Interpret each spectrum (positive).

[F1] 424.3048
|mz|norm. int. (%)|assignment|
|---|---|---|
|389.2679|100|C24H37O4+ (loss of H2O + NH3)|
|371.2576|82|C24H35O3+ (loss of 2 H2O + NH3)|
|353.2475|72|C24H33O2+ (loss of H9NO3)|
|271.2052|45||
|255.2107|51||
|147.1165|27|C11H15+|
|145.1006|30|C11H13+|
|133.1010|26|C10H13+|
|119.0854|28|C9H11+|
|93.0696|26|C7H9+|
Result: Ion formula probably C24H42NO5+. Class: Steroids and steroid derivatives. (p = 0.69). Eluted at 6.2 min.

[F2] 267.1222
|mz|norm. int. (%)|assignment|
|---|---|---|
|129.0545|14|C6H9O3+ (loss of C8H10O2)|
|121.0648|100|C8H9O+ (loss of C6H10O4)|
|111.0442|13|C6H7O2+ (loss of C8H12O3)|
|98.9841|17||
|93.0698|55|C7H9+ (loss of C7H10O5)|
|85.0282|21|C4H5O2+ (loss of C10H14O3)|
|83.0490|15|C5H7O+ (loss of C9H12O4)|
|69.0335|68|C4H5O+ (loss of C10H14O4)|
|61.0286|19|C2H5O2+|
|57.0337|25|C3H5O+|
Result: The ion is C14H19O5+. (p = 1.00). Eluted at 6.2 min.
Possible structures for C14H20O6 [M+H-H2O]+ (probability): Cc1ccc(C2OC(CO)C(O)C(C(O)CO)O2)cc1: 0.06 | Cc1ccc(C2OCC(O)C(C(O)C(O)CO)O2)cc1: 0.06 | not listed: 0.88

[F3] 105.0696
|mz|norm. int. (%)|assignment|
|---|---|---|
|105.0698|100|C8H9+ precursor|
|103.0540|11||
|95.0491|7||
|79.0542|22|C6H7+ (loss of C2H2)|
|77.0382|1|C6H5+ (loss of C2H4)|
|61.0835|1||
|53.0388|2|C4H5+ (loss of C4H4)|
Result: The ion is C8H9+. (p = 1.00). Eluted at 6.2 min.

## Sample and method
Organism: Mus musculus
Instrument: Q Exactive
Extract: 70% methanol
Material: feces
Genotype: Baat knockout
Project: BAAT knockout mouse metabolome
MassIVE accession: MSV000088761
